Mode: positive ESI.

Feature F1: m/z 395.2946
81.0701 (17%) C6H9+
95.0855 (22%) C7H11+
107.0856 (8%) C8H11+
109.1013 (22%) C8H13+
119.0856 (9%) C9H11+
121.1011 (16%) C9H13+
133.1008 (9%) C10H13+
143.0850 (8%) C11H11+
145.1014 (33%) C11H13+
147.1169 (8%) C11H15+
157.1018 (8%) C12H13+
159.1170 (24%) C12H15+
171.1171 (7%) C13H15+
183.1164 (9%) C14H15+
185.1328 (6%) C14H17+
187.1489 (8%) C14H19+
211.1472 (10%) C16H19+
223.1473 (6%) C17H19+
225.1641 (6%) C17H21+
269.1889 (16%)
377.2834 (32%) C27H37O+ loss of H2O
395.2938 (100%) C27H39O2+ precursor
ID: Ion formula C27H39O2+; adduct and structure open. (p = 1.00). It comes off at 4.8 min.

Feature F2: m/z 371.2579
81.0700 (13%) C6H9+
93.0699 (12%) C7H9+
95.0856 (14%) C7H11+
107.0855 (15%) C8H11+
119.0855 (15%) C9H11+
121.1011 (10%) C9H13+
133.1011 (17%) C10H13+
135.1169 (12%) C10H15+
145.1013 (16%) C11H13+
147.1169 (15%) C11H15+
157.1013 (12%) C12H13+
159.1169 (22%) C12H15+
163.1119 (11%) C11H15O+
171.1172 (10%) C13H15+
175.1118 (10%) C12H15O+
177.1275 (16%) C12H17O+
189.1274 (9%) C13H17O+
211.1481 (12%) C16H19+
229.1587 (12%) C16H21O+
335.2368 (50%) C24H31O+ loss of 2 H2O
353.2475 (85%) C24H33O2+ loss of H2O
371.2584 (100%) C24H35O3+ precursor
ID: Ion formula C24H35O3+; adduct and structure open. (p = 1.00). It comes off at 4.8 min.

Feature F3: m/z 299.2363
67.0543 (19%) C5H7+
81.0701 (24%) C6H9+
91.9115 (19%)
93.0698 (26%) C7H9+
95.0854 (22%) C7H11+
102.1203 (19%)
107.0859 (20%) C8H11+
119.0850 (21%) C9H11+
131.0868 (16%)
133.1012 (29%) C10H13+
145.1019 (30%) C11H13+
152.0384 (19%)
156.1471 (20%)
157.1019 (31%) C12H13+
159.1170 (35%) C12H15+
161.1321 (24%) C12H17+
197.1306 (21%)
239.1803 (24%) C18H23+ loss of C3H8O
281.2270 (40%) C21H29+ loss of H2O
299.2365 (100%) C21H31O+ precursor
ID: Ion formula C21H31O+; adduct and structure open. Likely class: Steroids and steroid derivatives. (p = 1.00). It comes off at 4.8 min.
Structure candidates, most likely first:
5beta-pregnan-3,20-dione, CC(=O)C1CCC2C3CCC4CC(=O)CCC4(C)C3CCC12C as [M+H-H2O]+, p=0.30
C=CC1CCC2C3=CC=C4CC(O)CCC4(C)C3CCC12C as [M+H]+ (in silico), p=0.03
other, p=0.67

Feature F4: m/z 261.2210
67.0545 (11%) C5H7+
79.0544 (19%) C6H7+
81.0701 (36%) C6H9+
91.0542 (12%) C7H7+
93.0698 (24%) C7H9+
95.0856 (26%) C7H11+
105.0700 (8%) C8H9+
107.0855 (24%) C8H11+
109.1011 (10%) C8H13+
119.0852 (7%) C9H11+
121.1011 (52%) C9H13+
131.0856 (12%) C10H11+
133.1012 (18%) C10H13+
135.1165 (33%) C10H15+
145.1013 (18%) C11H13+
147.1170 (21%) C11H15+
149.1328 (9%) C11H17+
161.1326 (10%) C12H17+
173.1319 (9%) C13H17+ loss of C5H12O
243.1743 (8%)
243.2112 (38%) C18H27+ loss of H2O
261.2212 (100%) C18H29O+ precursor
ID: Ion formula C18H29O+; adduct and structure open. (p = 1.00). It comes off at 4.9 min.

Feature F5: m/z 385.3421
72.0811 (65%) C4H10N+
73.0650 (5%) C4H9O+
81.0700 (10%) C6H9+
95.0855 (10%) C7H11+
107.0856 (6%) C8H11+
121.1012 (9%) C9H13+
135.1167 (6%) C10H15+
350.3056 (94%) C22H40NO2+ loss of H2O + NH3
351.3098 (8%)
367.3324 (100%) C22H43N2O2+ loss of H2O
368.3341 (7%)
385.3422 (50%) C22H45N2O3+ precursor
ID: Likely formula C22H44N2O3 ([M+H]+, ion C22H45N2O3+). (p = 0.98). It comes off at 4.9 min.

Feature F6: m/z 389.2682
81.0700 (5%) C6H9+
93.0698 (5%) C7H9+
95.0855 (8%) C7H11+
105.0699 (4%) C8H9+
107.0855 (6%) C8H11+
109.1012 (4%) C8H13+
119.0855 (5%) C9H11+
121.1011 (5%) C9H13+
133.1011 (6%) C10H13+
135.1168 (7%) C10H15+
145.1012 (5%) C11H13+
147.1168 (7%) C11H15+
157.1013 (7%) C12H13+
159.1169 (8%) C12H15+
171.1169 (4%) C13H15+
173.1326 (4%) C13H17+
175.1118 (8%) C12H15O+
177.1272 (5%) C12H17O+
335.2366 (12%) C24H31O+ loss of 3 H2O
353.2477 (18%) C24H33O2+ loss of 2 H2O
371.2583 (13%) C24H35O3+ loss of H2O
389.2687 (100%) C24H37O4+ precursor
ID: Ion formula C24H37O4+; adduct and structure open. (p = 1.00). It comes off at 4.9 min.

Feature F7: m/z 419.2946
95.0858 (19%) C7H11+
105.0700 (16%) C8H9+
119.0855 (22%) C9H11+
131.0858 (23%) C10H11+
145.1012 (52%) C11H13+
147.1167 (20%) C11H15+
157.1019 (19%) C12H13+
159.1170 (28%) C12H15+
161.1326 (30%) C12H17+
171.1172 (23%) C13H15+
173.1323 (55%) C13H17+
175.1483 (17%) C13H19+
183.1166 (20%) C14H15+
185.1325 (76%) C14H17+
187.1481 (93%) C14H19+
199.1477 (34%) C15H19+
201.1636 (21%) C15H21+
227.1788 (17%) C17H23+
231.1381 (20%) C15H19O2+
233.1543 (31%) C15H21O2+
373.2888 (10%) C28H37+ loss of CH2O2
419.2928 (100%) C29H39O2+ precursor
ID: Ion formula C29H39O2+; adduct and structure open. (p = 0.91). It comes off at 4.9 min.

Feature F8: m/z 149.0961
69.0338 (13%) C4H5O+ loss of C6H8
69.0702 (10%) C5H9+ loss of C5H4O
79.0545 (19%) C6H7+ loss of C4H6O
81.0701 (23%) C6H9+ loss of C4H4O
91.0543 (23%) C7H7+ loss of C3H6O
93.0700 (87%) C7H9+ loss of C3H4O
95.0857 (4%) C7H11+ loss of C3H2O
105.0700 (13%) C8H9+ loss of C2H4O
107.0856 (80%) C8H11+ loss of C2H2O
121.0648 (9%) C8H9O+ loss of C2H4
121.1013 (53%) C9H13+ loss of CO
131.0856 (66%) C10H11+ loss of H2O
149.0962 (100%) C10H13O+ precursor
ID: Ion formula C10H13O+; adduct and structure open. (p = 1.00). It comes off at 4.9 min.

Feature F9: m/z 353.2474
81.0700 (9%) C6H9+
93.0699 (6%) C7H9+
95.0855 (9%) C7H11+
105.0699 (8%) C8H9+
107.0855 (6%) C8H11+
119.0855 (7%) C9H11+
131.0855 (7%) C10H11+
133.1009 (6%) C10H13+
143.0856 (7%) C11H11+
145.1012 (11%) C11H13+
147.1167 (6%) C11H15+
157.1012 (15%) C12H13+
159.1169 (16%) C12H15+
171.1168 (8%) C13H15+
173.1324 (7%) C13H17+
183.1170 (6%) C14H15+
185.1323 (7%) C14H17+
197.1326 (8%) C15H17+
211.1481 (9%) C16H19+
317.2261 (7%) C24H29+ loss of 2 H2O
335.2369 (28%) C24H31O+ loss of H2O
353.2485 (100%) C24H33O2+ precursor
ID: Ion formula C24H33O2+; adduct and structure open. Likely class: Steroids and steroid derivatives. May be an in-source fragment. (p = 0.99). It comes off at 4.9 min.

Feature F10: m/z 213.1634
67.0547 (1%) C5H7+
69.0702 (2%) C5H9+
70.0655 (2%)
83.0857 (3%) C6H11+
88.0758 (2%)
91.0543 (3%) C7H7+
95.0858 (3%) C7H11+
105.0696 (7%) C8H9+
109.1012 (7%) C8H13+
117.0700 (2%) C9H9+ loss of C7H12
119.0854 (10%) C9H11+ loss of C7H10
131.0852 (2%) C10H11+ loss of C6H10
133.1004 (2%) C10H13+ loss of C6H8
143.0856 (9%) C11H11+ loss of C5H10
145.1012 (3%) C11H13+ loss of C5H8
157.1013 (27%) C12H13+ loss of C4H8
171.1174 (18%) C13H15+ loss of C3H6
185.1317 (6%) C14H17+ loss of C2H4
198.1395 (2%)
213.1637 (100%) C16H21+ precursor
ID: Ion formula C16H21+; adduct and structure open. (p = 1.00). It comes off at 4.9 min.

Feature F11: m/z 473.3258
95.0854 (24%) C7H11+
107.0856 (24%) C8H11+
119.0855 (27%) C9H11+
121.1012 (20%) C9H13+
133.1013 (19%) C10H13+
135.1168 (31%) C10H15+
145.1013 (32%) C11H13+
149.0963 (100%) C10H13O+
159.1168 (35%) C12H15+
161.1324 (26%) C12H17+
173.1322 (35%) C13H17+
175.1484 (25%) C13H19+
185.1321 (45%) C14H17+
187.1480 (46%) C14H19+
191.1423 (21%) C13H19O+
199.1479 (33%) C15H19+
217.1591 (19%) C15H21O+
233.1533 (23%) C15H21O2+
409.3097 (27%) C28H41O2+ loss of CH2O2 + H2O
427.3219 (31%)
455.3163 (18%) C29H43O4+ loss of H2O
473.3244 (22%) C29H45O5+ precursor
ID: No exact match. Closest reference: a known compound, C=C(C)C1CCC2(C(=O)O)CCC3(C)C(CCC4C5(C)CCC(=O)C(C)(C)C5C(O)CC43C)C12 ([M+H]+ 471.3469), shifted by +1.9793 (+O -CH2). That gives C29H44O5 ([M+H]+). The formula is firmer than the structure. It comes off at 4.9 min.

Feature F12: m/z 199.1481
74.0967 (14%)
96.9354 (1%)
100.0756 (3%)
105.0699 (2%) C8H9+ loss of C7H10
143.0854 (17%) C11H11+ loss of C4H8
157.1010 (28%) C12H13+ loss of C3H6
165.1581 (2%)
171.1167 (13%) C13H15+ loss of C2H4
184.1233 (2%)
199.1482 (100%) C15H19+ precursor
ID: Ion formula C15H19+; adduct and structure open. (p = 1.00). It comes off at 4.9 min.

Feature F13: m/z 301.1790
93.0699 (4%) C7H9+
107.0856 (5%) C8H11+
109.1015 (5%) C8H13+
125.0960 (7%) C8H13O+
137.0960 (6%) C9H13O+
149.0960 (10%) C10H13O+
165.0910 (100%) C10H13O2+
177.0909 (8%) C11H13O2+
189.0912 (7%) C12H13O2+
203.1064 (23%) C13H15O2+ loss of C6H10O
283.1689 (31%) C19H23O2+ loss of H2O
301.1795 (29%) C19H25O3+ precursor
ID: Ion formula C19H25O3+; adduct and structure open. (p = 0.96). It comes off at 4.9 min.

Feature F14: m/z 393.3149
81.0701 (27%) C6H9+
95.0857 (41%) C7H11+
107.0857 (32%) C8H11+
109.1014 (37%) C8H13+
119.0856 (58%) C9H11+
121.1012 (21%) C9H13+
131.0855 (12%) C10H11+
133.1010 (21%) C10H13+
145.1016 (50%) C11H13+
149.1327 (20%) C11H17+
159.1169 (45%) C12H15+
161.0960 (12%) C11H13O+
161.1328 (24%) C12H17+
173.1324 (62%) C13H17+
175.1488 (18%) C13H19+
185.1325 (25%) C14H17+
187.1481 (40%) C14H19+
189.1639 (22%) C14H21+
191.1432 (29%) C13H19O+
199.1482 (21%) C15H19+
201.1638 (32%) C15H21+
393.3173 (100%) C28H41O+ precursor
ID: Ion formula C28H41O+; adduct and structure open. (p = 0.99). It comes off at 5.0 min.

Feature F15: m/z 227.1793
67.0547 (6%) C5H7+
71.0495 (22%)
81.0701 (6%) C6H9+
81.0746 (4%)
119.0860 (4%) C9H11+
143.0856 (17%) C11H11+ loss of C6H12
145.1012 (7%) C11H13+ loss of C6H10
157.1013 (17%) C12H13+ loss of C5H10
171.1168 (67%) C13H15+ loss of C4H8
174.1582 (5%)
185.1330 (17%) C14H17+ loss of C3H6
199.1487 (5%) C15H19+ loss of C2H4
227.1796 (100%) C17H23+ precursor
ID: Ion formula C17H23+; adduct and structure open. (p = 0.99). It comes off at 5.0 min.
Structure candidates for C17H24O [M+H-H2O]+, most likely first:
heptadeca-1,9-dien-11,13-diyn-8-ol, C=CCCCCCC(O)C=CC#CC#CCCC, p=0.07
Cc1ccc2c(c1)CCC(C)(O)CCC1(C)CC21, p=0.07
other, p=0.86

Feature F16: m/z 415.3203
81.0699 (12%)
95.0854 (14%) C7H11+
105.0700 (10%) C8H9+
107.0855 (14%) C8H11+
109.1014 (9%) C8H13+
119.0854 (10%) C9H11+
121.1011 (11%) C9H13+
133.1010 (10%) C10H13+
145.1013 (16%) C11H13+
147.1167 (10%) C11H15+
159.1170 (17%) C12H15+
161.1327 (8%) C12H17+
199.1483 (10%) C15H19+
201.1635 (10%) C15H21+
213.1643 (13%) C16H21+
227.1797 (10%) C17H23+
241.1956 (10%) C18H25+
255.2108 (8%) C19H27+
289.2171 (8%) C19H29O2+
397.3102 (100%) C27H41O2+ loss of H2O
398.3134 (13%)
415.3221 (18%) C27H43O3+ precursor
ID: C27H46O5, seen as [M+H-2H2O]+. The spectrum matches trihydroxycholestanoic acid, CC(CCCC(C)C1CCC2C3C(O)CC4CC(O)CCC4(C)C3CC(O)C12C)C(=O)O (MSI level 2). It comes off at 5.0 min.

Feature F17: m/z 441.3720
81.0701 (41%) C6H9+
95.0855 (100%) C7H11+
107.0855 (51%) C8H11+
109.1012 (66%) C8H13+
111.0803 (28%) C7H11O+
119.0853 (38%) C9H11+
121.1011 (56%) C9H13+
123.1168 (25%) C9H15+
133.1013 (34%) C10H13+
135.1166 (35%) C10H15+
147.1171 (33%) C11H15+
149.1327 (27%) C11H17+
161.1324 (43%) C12H17+
163.1481 (50%) C12H19+
173.1325 (32%) C13H17+
175.1485 (41%) C13H19+
177.1640 (30%) C13H21+
189.1639 (34%) C14H21+
203.1801 (29%) C15H23+
229.1950 (32%) C17H25+
423.3641 (33%)
441.3776 (33%) C30H49O2+ precursor
ID: Ion formula C30H49O2+; adduct and structure open. (p = 1.00). It comes off at 5.0 min.
Structure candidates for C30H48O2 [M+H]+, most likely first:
allobetulone, CC1(C)CCC23CCC4(C)C(CCC5C6(C)CCC(=O)C(C)(C)C6CCC54C)C2C1OC3, p=0.08
Betulinaldehyde, C=C(C)C1CCC2(C=O)CCC3(C)C(CCC4C5(C)CCC(O)C(C)(C)C5CCC43C)C12, p=0.04
CC1(C)CCC23CCC4(C)C(CCC5C6(C)C(=O)CCC(C)(C)C6CCC54C)C2C1OC3, p=0.04
C=C(C=O)C1CCC2(C)CCC3(C)C(CCC4C5(C)CCC(O)C(C)(C)C5CCC43C)C12, p=0.03
other, p=0.81

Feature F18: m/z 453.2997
81.0700 (27%) C6H9+
93.0699 (34%) C7H9+
95.0855 (48%) C7H11+
105.0699 (29%) C8H9+
107.0856 (39%) C8H11+
109.1011 (29%) C8H13+
119.0854 (45%) C9H11+
121.1011 (58%) C9H13+
133.1013 (44%) C10H13+
145.1013 (32%) C11H13+
147.1169 (44%) C11H15+
159.1171 (45%) C12H15+
161.1327 (49%) C12H17+
171.1170 (30%) C13H15+
173.1327 (66%) C13H17+
175.1480 (48%) C13H19+
187.1480 (100%) C14H19+
191.1431 (30%)
201.1639 (24%)
215.1434 (25%) C15H19O+
407.2941 (29%) C28H39O2+ loss of CH2O2
453.2974 (82%) C29H41O4+ precursor
ID: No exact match. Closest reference: a known compound, CC1(C(=O)O)CCC2(C)CCC3(C)C(=C2C1)CC(=O)C1C2(C)CCC(=O)C(C)(C)C2CCC13C ([M+H]+ 469.3312), shifted by -16.0313 (-CH4). Ion C29H41O4+, neutral C29H40O4. The scaffold is a hypothesis. It comes off at 5.0 min.

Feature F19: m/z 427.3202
81.0701 (40%) C6H9+
95.0855 (59%) C7H11+
107.0855 (40%) C8H11+
109.1012 (37%) C8H13+
119.0855 (46%) C9H11+
121.1012 (41%) C9H13+
123.0804 (58%) C8H11O+
133.1013 (48%) C10H13+
135.1168 (36%) C10H15+
147.1168 (35%) C11H15+
149.1327 (32%) C11H17+
159.1170 (44%) C12H15+
161.1325 (77%) C12H17+
163.1483 (30%) C12H19+
173.1326 (57%) C13H17+
175.1484 (48%) C13H19+
177.1275 (42%) C12H17O+
187.1482 (31%) C14H19+
189.1639 (41%) C14H21+
367.2998 (29%)
409.3103 (49%)
427.3206 (100%) C28H43O3+ precursor
ID: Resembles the [M+H-2H2O]+ spectrum of Obeticholic acid (CCC1C(O)C2C3CCC(C(C)CCC(=O)O)C3(C)CCC2C2(C)CCC(O)CC12, m/z 385.3101); the precursor differs by +C2H2O. That gives C28H43O3+. Suggests an acetyl group added. Treat the relationship as a lead only. It comes off at 5.0 min.

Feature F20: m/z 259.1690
81.0698 (15%) C6H9+
91.0539 (9%) C7H7+
95.0854 (7%) C7H11+
105.0698 (8%) C8H9+
107.0856 (9%) C8H11+
109.1012 (9%) C8H13+
117.0700 (7%) C9H9+
119.0854 (27%) C9H11+
121.0653 (7%) C8H9O+
121.1011 (13%) C9H13+
133.1010 (9%) C10H13+
135.0798 (7%) C9H11O+
135.1160 (7%) C10H15+
143.0856 (8%) C11H11+
145.1010 (10%) C11H13+
147.1174 (7%) C11H15+
157.1017 (16%) C12H13+
159.1171 (8%) C12H15+
171.1171 (11%) C13H15+ loss of C4H8O2
173.1326 (9%) C13H17+ loss of C4H6O2
213.1642 (76%) C16H21+ loss of CH2O2
259.1693 (100%) C17H23O2+ precursor
ID: Ion formula C17H23O2+; adduct and structure open. (p = 0.99). It comes off at 5.0 min.

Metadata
Source: Mus musculus
Acquired on: Q Exactive
Treatment: vehicle (borate-buffered saline)
Material: feces
Social defeat: SD
Strain: C57BL/6N
Setting: normal light:dark cycle
Method: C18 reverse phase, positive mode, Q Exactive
Time: day 48
Latitude and longitude as deposited: 40.10 N, 107.25 W
Title: ONR Primary - Stool
Keywords: GNPS, stool, sleep, metabolomics
